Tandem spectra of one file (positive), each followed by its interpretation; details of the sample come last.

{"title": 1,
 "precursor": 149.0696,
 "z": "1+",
 "msms": [[95.0115, 9], [100.0201, 13], [103.0526, 53], [104.0475, 42, "C7H6N+ (loss of CH3NO)"], [105.0435, 29, "C6H5N2+ (loss of C2H4O)"], [105.0690, 13], [106.0527, 31], [106.0648, 21, "C7H8N+ (loss of HNCO)"], [107.0701, 23], [117.0556, 18], [118.0619, 11], [132.0432, 17, "C8H6NO+ (loss of NH3)"], [134.0473, 100], [149.0700, 23, "C8H9N2O+ (precursor)"]]}
Likely formula C8H8N2O ([M+H]+, ion C8H9N2O+). Observed at 147 s.

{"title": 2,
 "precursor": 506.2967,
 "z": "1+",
 "msms": [[98.0585, 14, "C5H8NO+"], [126.0536, 28, "C6H8NO2+"], [169.1336, 27, "C9H17N2O+"], [195.1122, 25, "C10H15N2O2+"], [197.1288, 35, "C10H17N2O2+"], [213.1236, 63, "C10H17N2O3+"], [214.1262, 9], [267.1311, 32], [294.1813, 10], [310.1757, 100], [311.1792, 14], [407.2293, 56], [408.2316, 15], [506.2958, 25, "C25H40N5O6+ (precursor)"]]}
Likely formula C25H39N5O6 ([M+H]+, ion C25H40N5O6+). Likely class: Polypeptides. Observed at 213 s.
Structure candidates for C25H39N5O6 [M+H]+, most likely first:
- 0.20 CC(C)C(N)C(=O)N1CCCC1C(=O)N1CCCC1C(=O)N1CCCC1C(=O)N1CCCC1C(=O)O (in silico)
- 0.80 none of these

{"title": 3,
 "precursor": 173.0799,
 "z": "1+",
 "msms": [[99.0430, 32, "C5H7O2+ (loss of C3H6O2)"], [101.0579, 95, "C5H9O2+ (loss of C3H4O2)"], [105.0694, 17], [111.0435, 100, "C6H7O2+ (loss of C2H6O2)"], [112.0464, 22], [113.0605, 14, "C6H9O2+ (loss of C2H4O2)"], [115.0534, 27], [117.0696, 16], [128.0612, 12], [129.0694, 21], [130.0657, 19], [132.0443, 14], [155.0683, 47, "C8H11O3+ (loss of H2O)"], [173.0815, 39, "C8H13O4+ (precursor)"]]}
Ion formula C8H13O4+; adduct and structure open. Observed at 219 s.

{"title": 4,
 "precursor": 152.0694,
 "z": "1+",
 "msms": [[96.0441, 6, "C5H6NO+ (loss of C3H4O)"], [97.9883, 6], [99.0425, 5, "C5H7O2+ (loss of C3H3N)"], [103.0539, 11], [104.0561, 5], [105.0436, 5], [106.0626, 6], [113.9613, 12], [120.0430, 100, "C7H6NO+ (loss of CH4O)"], [121.0471, 11], [122.0270, 6], [135.0299, 7], [137.0464, 96], [138.0500, 12]]}
Likely formula C8H9NO2 ([M+H]+, ion C8H10NO2+). Observed at 248 s.

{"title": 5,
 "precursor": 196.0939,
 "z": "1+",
 "msms": [[97.9895, 5], [98.0586, 2], [103.0524, 8], [106.0637, 25], [107.0481, 100, "C7H7O+ (loss of CH8NNaO2)"], [108.0510, 8], [119.0715, 4], [120.0801, 61, "C8H10N+ (loss of H5NaO3)"], [121.0832, 4], [134.0592, 3], [135.0435, 3], [148.0750, 11], [149.1066, 3], [167.0865, 2]]}
Likely formula C8H15NO3 ([M+Na]+, ion C8H15NNaO3+). Likely class: Carboxylic acids and derivatives. Another ion of the same compound would help confirm this. Observed at 251 s.

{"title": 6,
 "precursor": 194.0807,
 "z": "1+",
 "msms": [[98.0584, 16, "C5H8NO+ (loss of C5H4O2)"], [100.0753, 6], [103.0531, 31, "C8H7+ (loss of C2H5NO3)"], [105.0437, 7], [105.0681, 7, "C8H9+ (loss of C2H3NO3)"], [106.0639, 38, "C7H8N+ (loss of C3H4O3)"], [107.0477, 100, "C7H7O+ (loss of C3H5NO2)"], [108.0515, 11], [109.0500, 6], [119.0713, 7], [120.0796, 92, "C8H10N+ (loss of C2H2O3)"], [135.0441, 8, "C8H7O2+ (loss of C2H5NO)"], [148.0742, 19, "C9H10NO+ (loss of CH2O2)"], [154.0735, 10]]}
Level 4: C10H11NO3 | [M+H]+. Observed at 257 s.

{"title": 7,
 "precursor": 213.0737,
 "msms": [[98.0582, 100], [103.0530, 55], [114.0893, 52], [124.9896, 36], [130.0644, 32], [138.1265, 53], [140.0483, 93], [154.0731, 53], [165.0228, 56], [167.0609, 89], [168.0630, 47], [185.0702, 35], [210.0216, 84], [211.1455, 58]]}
Unknown. Observed at 257 s.

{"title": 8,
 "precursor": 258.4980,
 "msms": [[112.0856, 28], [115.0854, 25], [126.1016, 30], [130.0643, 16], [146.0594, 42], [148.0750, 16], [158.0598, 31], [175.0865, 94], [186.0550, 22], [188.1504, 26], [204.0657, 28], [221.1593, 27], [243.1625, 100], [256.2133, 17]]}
Unknown. Observed at 261 s.

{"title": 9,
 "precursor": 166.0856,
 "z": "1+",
 "msms": [[95.0474, 6, "C6H7O+ (loss of C3H5NO)"], [102.0441, 3], [103.0528, 100, "C8H7+ (loss of CH5NO2)"], [104.0563, 9], [104.9826, 2], [105.0438, 13], [105.0685, 31, "C8H9+ (loss of CH3NO2)"], [106.0724, 3], [107.0481, 2], [118.0640, 4, "C8H8N+ (loss of CH4O2)"], [120.0801, 100, "C8H10N+ phenylalanine immonium"], [121.0821, 9]]}
Best structure, with high confidence: Phenylalanine, NC(Cc1ccccc1)C(=O)O (C9H11NO2, [M+H]+). Likely class: Carboxylic acids and derivatives. Observed at 273 s.
Structure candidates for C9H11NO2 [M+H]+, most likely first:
- 0.90 Phenylalanine, NC(Cc1ccccc1)C(=O)O
- 0.10 none of these

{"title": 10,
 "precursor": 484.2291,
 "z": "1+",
 "msms": [[97.0269, 16, "C5H5O2+"], [155.0692, 19, "C8H11O3+"], [159.0439, 38, "C10H7O2+"], [215.1073, 100, "C14H15O2+"], [216.1102, 20], [217.0817, 20, "C8H13N2O5+"], [232.1331, 79, "C14H18NO2+"], [233.1185, 34], [250.1440, 58, "C14H20NO3+"], [365.1715, 21], [390.1551, 21, "C20H24NO7+ (loss of C2H10N2O2)"], [407.1813, 18, "C20H27N2O7+ (loss of C2H7NO2)"], [449.1920, 85, "C22H29N2O8+ (loss of H2O + NH3)"], [450.1952, 24]]}
Likely formula C22H30N2O9 ([M+NH4]+, ion C22H34N3O9+). Observed at 324 s.

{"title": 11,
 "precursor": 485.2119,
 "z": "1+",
 "msms": [[136.0617, 18], [155.0700, 16, "C8H11O3+"], [159.0443, 37, "C10H7O2+"], [215.1070, 89, "C14H15O2+"], [217.0818, 24, "C8H13N2O5+"], [232.1334, 74, "C14H18NO2+"], [233.1196, 40], [250.1441, 59, "C14H20NO3+"], [361.1729, 26, "C19H25N2O5+"], [372.1447, 16, "C20H22NO6+"], [390.1545, 20, "C20H24NO7+ (loss of C2H9NO3)"], [407.1801, 19, "C20H27N2O7+ (loss of C2H6O3)"], [449.1914, 100, "C22H29N2O8+ (loss of 2 H2O)"], [450.1955, 21]]}
Likely formula C22H32N2O10 ([M+H]+, ion C22H33N2O10+). Likely class: Carboxylic acids and derivatives. Observed at 329 s.
Structure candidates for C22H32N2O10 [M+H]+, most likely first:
- 0.18 CC(=O)NC(CC(=O)O)C(O)C(O)C(=O)NC(CC(C)C)C(O)Cc1cccc(O)c1C(=O)O (in silico)
- 0.82 none of these

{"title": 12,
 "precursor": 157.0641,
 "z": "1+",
 "msms": [[100.9417, 11], [103.0521, 8, "C8H7+ (loss of C3H2O)"], [105.0672, 8], [106.9901, 14], [115.0523, 24, "C9H7+ (loss of C2H2O)"], [116.9757, 25], [125.0017, 8], [127.0524, 19, "C10H7+ (loss of CH2O)"], [128.0609, 100], [143.0712, 19], [144.0798, 8], [153.0699, 7], [155.0582, 30], [157.0636, 8, "C11H9O+ (precursor)"]]}
Ion formula C11H9O+; adduct and structure open. Observed at 333 s.

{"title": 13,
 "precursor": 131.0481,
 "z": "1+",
 "msms": [[95.0475, 17], [102.0451, 12], [103.0529, 100, "C8H7+ (loss of CO)"], [104.0560, 11], [105.0434, 25], [106.0473, 2], [131.0488, 3]]}
Ion formula C9H7O+; adduct and structure open. Observed at 373 s.

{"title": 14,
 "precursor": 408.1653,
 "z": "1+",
 "msms": [[131.0468, 9, "C9H7O+"], [133.0614, 7], [157.0645, 8, "C11H9O+"], [158.0465, 7], [159.0430, 65, "C10H7O2+"], [173.0591, 8, "C11H9O2+"], [176.0557, 11, "C6H10NO5+"], [197.0961, 15, "C14H13O+"], [215.1063, 100, "C14H15O2+"], [216.1091, 28], [226.1072, 11, "C11H16NO4+"], [232.1348, 16], [233.1175, 33, "C14H17O3+"], [390.1525, 8, "C20H24NO7+ (loss of H2O)"]]}
Likely formula C20H25NO8 ([M+H]+, ion C20H26NO8+). Observed at 386 s.
Structure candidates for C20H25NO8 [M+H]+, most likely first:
- 0.17 CC(C)CC(NC(=O)C(O)C1OC(=O)CC1O)C1Cc2cccc(O)c2C(=O)O1 (in silico)
- 0.83 none of these

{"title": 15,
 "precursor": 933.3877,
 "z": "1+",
 "msms": [[215.1066, 5, "C14H15O2+"], [217.0817, 3], [232.1332, 3], [233.1173, 3], [250.1437, 7, "C14H20NO3+"], [372.1443, 3], [390.1547, 5], [407.1811, 4], [431.1811, 3], [449.1914, 100], [450.1945, 25], [451.1971, 4], [467.2018, 31], [468.2053, 8]]}
Ion formula C44H61N4O18+; adduct and structure open. Observed at 397 s.
Structure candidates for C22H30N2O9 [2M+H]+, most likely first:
- 0.15 CC(=O)NC(CC(=O)O)C(O)C(O)C(=O)NC(CC(C)C)C1Cc2cccc(O)c2C(=O)O1 (in silico)
- 0.85 none of these

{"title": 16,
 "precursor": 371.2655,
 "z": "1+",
 "msms": [[95.0840, 15, "C7H11+"], [112.0857, 21, "C5H10N3+"], [114.1001, 8, "C5H12N3+"], [115.0855, 15, "C5H11N2O+"], [116.0693, 42, "C5H10NO2+"], [130.0969, 9, "C5H12N3O+"], [158.0925, 54, "C6H12N3O2+"], [159.0940, 8], [175.1189, 46, "C6H15N4O2+"], [293.2238, 7, "C17H29N2O2+ (loss of CH6N2O2)"], [294.2073, 16, "C17H28NO3+ (loss of CH7N3O)"], [336.2275, 14, "C18H30N3O3+ (loss of H2O + NH3)"], [353.2539, 6, "C18H33N4O3+ (loss of H2O)"], [371.2656, 100, "C18H35N4O4+ (precursor)"]]}
Likely formula C18H34N4O4 ([M+H]+, ion C18H35N4O4+). Likely class: Carboxylic acids and derivatives. Observed at 411 s.

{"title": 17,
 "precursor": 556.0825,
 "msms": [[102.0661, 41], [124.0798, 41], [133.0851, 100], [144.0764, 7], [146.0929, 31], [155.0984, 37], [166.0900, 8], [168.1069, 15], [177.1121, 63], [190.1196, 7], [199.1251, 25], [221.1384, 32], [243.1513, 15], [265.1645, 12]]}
No annotation. Observed at 421 s.

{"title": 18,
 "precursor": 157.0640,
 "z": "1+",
 "msms": [[102.0453, 9], [103.0521, 2], [115.0530, 7, "C9H7+ (loss of C2H2O)"], [117.0690, 4], [126.0458, 5], [127.0534, 16, "C10H7+ (loss of CH2O)"], [128.0611, 100], [129.0668, 16], [145.0641, 4], [155.0597, 18], [157.0645, 4]]}
Ion formula C11H9O+; adduct and structure open. Observed at 442 s.

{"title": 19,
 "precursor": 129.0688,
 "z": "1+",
 "msms": [[95.0474, 7], [96.0532, 3], [100.0250, 2], [102.0452, 100], [103.0532, 17, "C8H7+ (loss of C2H2)"], [105.0442, 8], [105.0673, 2], [106.0581, 3], [115.0537, 20, "C9H7+ (loss of CH2)"], [116.0595, 9], [119.0469, 3], [126.0453, 32], [127.0533, 85], [129.0665, 52]]}
Ion formula C10H9+; adduct and structure open. Observed at 444 s.

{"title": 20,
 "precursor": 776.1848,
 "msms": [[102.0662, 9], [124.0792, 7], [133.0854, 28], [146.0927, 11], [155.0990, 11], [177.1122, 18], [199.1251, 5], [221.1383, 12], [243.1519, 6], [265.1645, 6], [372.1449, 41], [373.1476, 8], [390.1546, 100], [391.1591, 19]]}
Not annotated. Observed at 445 s.

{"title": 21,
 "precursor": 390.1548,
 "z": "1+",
 "msms": [[95.0114, 14, "C5H3O2+"], [123.0068, 96], [140.0335, 18, "C6H6NO3+"], [149.0587, 10, "C9H9O2+"], [159.0441, 68, "C10H7O2+"], [173.0597, 10, "C11H9O2+"], [177.0546, 9, "C10H9O3+"], [208.0964, 15, "C11H14NO3+"], [215.1067, 100, "C14H15O2+"], [216.1099, 14], [232.1333, 54, "C14H18NO2+"], [233.1170, 26, "C14H17O3+"], [250.1436, 41, "C14H20NO3+"], [372.1444, 15, "C20H22NO6+ (loss of H2O)"]]}
Likely formula C20H23NO7 ([M+H]+, ion C20H24NO7+). Observed at 448 s.
Structure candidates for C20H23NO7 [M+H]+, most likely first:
- 0.24 AI-77-F, CC(C)CC(NC(=O)C(O)C1C=CC(=O)O1)C1Cc2cccc(O)c2C(=O)O1
- 0.03 CC(C)CC(NC(=O)C=C1C=CC(=O)O1)C(O)Cc1cccc(O)c1C(=O)O (in silico)
- 0.73 none of these

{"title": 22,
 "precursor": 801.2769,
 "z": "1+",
 "msms": [[102.0666, 21], [124.0795, 19], [133.0852, 54, "C6H13O3+"], [144.0753, 13], [146.0932, 11, "C8H13NNa+"], [155.0991, 9], [166.0900, 11], [177.1122, 17, "C8H17O4+"], [221.1367, 11, "C10H21O5+"], [355.2689, 45], [356.2733, 10], [381.2491, 9], [412.1357, 100], [413.1399, 30]]}
Likely formula C20H23NO7 ([2M+Na]+, ion C40H46N2NaO14+). Another ion of the same compound would help confirm this. Observed at 451 s.

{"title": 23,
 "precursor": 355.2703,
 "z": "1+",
 "msms": [[95.0841, 8, "C7H11+"], [97.0636, 8, "C6H9O+"], [112.0858, 20, "C5H10N3+"], [114.1014, 8, "C5H12N3+"], [115.0855, 14, "C5H11N2O+"], [116.0695, 44, "C5H10NO2+"], [121.1002, 9, "C9H13+"], [130.0967, 11, "C5H12N3O+"], [158.0923, 50, "C6H12N3O2+"], [163.1479, 10, "C12H19+"], [175.1189, 46, "C6H15N4O2+"], [296.2217, 20, "C17H30NO3+ (loss of CH5N3)"], [338.2435, 17, "C18H32N3O3+ (loss of NH3)"], [355.2699, 100, "C18H35N4O3+ (precursor)"]]}
Ion formula C18H35N4O3+; adduct and structure open. Likely class: Carboxylic acids and derivatives. Observed at 453 s.

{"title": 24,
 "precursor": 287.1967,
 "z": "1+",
 "msms": [[95.0839, 34, "C7H11+"], [96.0871, 3], [98.0217, 8, "C4H4NO2+"], [99.0064, 14, "C4H3O3+"], [102.0905, 2, "C5H12NO+"], [116.0329, 32, "C4H6NO3+"], [133.0599, 100, "C4H9N2O3+"], [134.0606, 4], [137.1311, 7, "C10H17+"], [155.1422, 35, "C10H19O+"], [156.1452, 4], [172.1699, 32, "C10H22NO+"], [173.1720, 3], [270.1709, 3, "C14H24NO4+ (loss of NH3)"]]}
Tentative: Asn-C10:0 (C14H26N2O4, [M+H]+), CCCCCCCCCC(=O)NC(CC(N)=O)C(=O)O, or a close isomer. Observed at 454 s.

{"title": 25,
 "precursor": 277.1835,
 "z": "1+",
 "msms": [[95.0841, 100, "C7H11+"], [97.0995, 51, "C7H13+"], [105.0688, 94, "C8H9+"], [107.0850, 18, "C8H11+"], [109.1006, 27, "C8H13+"], [111.1148, 18, "C8H15+"], [117.0678, 16, "C9H9+"], [121.1003, 37, "C9H13+"], [122.0965, 15], [131.0441, 13], [137.0950, 13, "C9H13O+"], [220.0870, 15], [231.1775, 34, "C13H27OS+ (loss of CH2O2)"], [259.1726, 52, "C14H27O2S+ (loss of H2O)"]]}
Likely formula C14H28O3S ([M+H]+, ion C14H29O3S+). Observed at 460 s.

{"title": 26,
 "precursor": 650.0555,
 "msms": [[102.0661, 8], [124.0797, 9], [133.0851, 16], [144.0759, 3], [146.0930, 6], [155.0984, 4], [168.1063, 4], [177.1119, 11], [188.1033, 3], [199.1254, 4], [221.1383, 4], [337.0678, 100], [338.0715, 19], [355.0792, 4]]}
Unknown. Observed at 462 s.

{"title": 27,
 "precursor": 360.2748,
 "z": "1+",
 "msms": [[95.0836, 21, "C7H11+"], [104.0327, 27, "C3H6NO3+"], [113.0950, 20, "C7H13O+"], [133.0990, 22, "C10H13+"], [134.0259, 45], [224.2009, 24, "C14H26NO+"], [266.2487, 34, "C17H32NO+ (loss of C2H6O4)"], [278.2487, 52, "C18H32NO+ (loss of CH6O4)"], [284.2597, 17, "C17H34NO2+ (loss of C2H4O3)"], [296.2584, 100, "C18H34NO2+ (loss of CH2O2 + H2O)"], [297.2620, 13], [314.2694, 35, "C18H36NO3+ (loss of CH2O2)"], [342.2630, 24, "C19H36NO4+ (loss of H2O)"], [358.3664, 18]]}
Likely formula C19H37NO5 ([M+H]+, ion C19H38NO5+). Observed at 470 s.
Structure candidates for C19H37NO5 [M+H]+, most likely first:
- 0.43 2-amino-3-hydroxy-2-(hydroxymethyl)-12-oxooctadecanoic acid, CCCCCCC(=O)CCCCCCCCC(O)C(N)(CO)C(=O)O
- 0.03 CCCCCCCCCCCC=CCC(O)C(O)C(N)(CO)C(=O)O (in silico)
- 0.54 none of these

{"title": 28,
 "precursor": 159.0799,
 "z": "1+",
 "msms": [[105.0695, 9, "C8H9+ (loss of C3H2O)"], [115.0531, 100, "C9H7+ (loss of C2H4O)"], [116.0594, 20], [116.9748, 10], [117.0683, 34, "C9H9+ (loss of C2H2O)"], [127.0533, 11, "C10H7+ (loss of CH4O)"], [128.0608, 58], [129.0687, 16, "C10H9+ (loss of CH2O)"], [131.0834, 15, "C10H11+ (loss of CO)"], [141.0683, 9, "C11H9+ (loss of H2O)"], [143.0719, 17], [144.0568, 26], [144.0807, 15], [155.0594, 8]]}
Ion formula C11H11O+; adduct and structure open. Observed at 472 s.

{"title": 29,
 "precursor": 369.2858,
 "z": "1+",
 "msms": [[95.0841, 11, "C7H11+"], [97.0641, 6, "C6H9O+"], [109.0993, 6, "C8H13+"], [112.0860, 23, "C5H10N3+"], [114.1012, 7, "C5H12N3+"], [115.0853, 14, "C5H11N2O+"], [116.0695, 45, "C5H10NO2+"], [121.1008, 14, "C9H13+"], [130.0967, 12, "C5H12N3O+"], [158.0927, 42], [175.1188, 42, "C6H15N4O2+"], [310.2377, 22, "C18H32NO3+ (loss of CH5N3)"], [352.2595, 14, "C19H34N3O3+ (loss of NH3)"], [369.2856, 100, "C19H37N4O3+ (precursor)"]]}
Likely formula C19H36N4O3 ([M+H]+, ion C19H37N4O3+). Likely class: Carboxylic acids and derivatives. Observed at 476 s.

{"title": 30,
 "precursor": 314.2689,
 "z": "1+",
 "msms": [[95.0839, 29, "C7H11+"], [105.0682, 12, "C8H9+"], [109.1004, 12, "C8H13+"], [113.0946, 67, "C7H13O+"], [121.1003, 14, "C9H13+"], [133.0996, 13, "C10H13+"], [266.2478, 47, "C17H32NO+ (loss of CH4O2)"], [268.2627, 27, "C17H34NO+ (loss of CH2O2)"], [278.2476, 48, "C18H32NO+ (loss of 2 H2O)"], [284.2578, 53, "C17H34NO2+ (loss of CH2O)"], [285.2613, 9], [296.2581, 100, "C18H34NO2+ (loss of H2O)"], [297.2613, 19], [314.2680, 43, "C18H36NO3+ (precursor)"]]}
Ion formula C18H36NO3+; adduct and structure open. Observed at 485 s.

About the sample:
Sample origin: Photorhabdus or Xenorhabdus
MS platform: impact
Preparation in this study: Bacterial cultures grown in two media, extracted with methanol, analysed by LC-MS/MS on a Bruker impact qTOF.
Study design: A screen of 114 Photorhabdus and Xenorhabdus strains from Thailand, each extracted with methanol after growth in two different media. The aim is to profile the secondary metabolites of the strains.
This injection: material: bacterial culture extract; method: Bruker impact qTOF LC-MS/MS; extract: methanol
Project: PhotoXeno Thai screen
MassIVE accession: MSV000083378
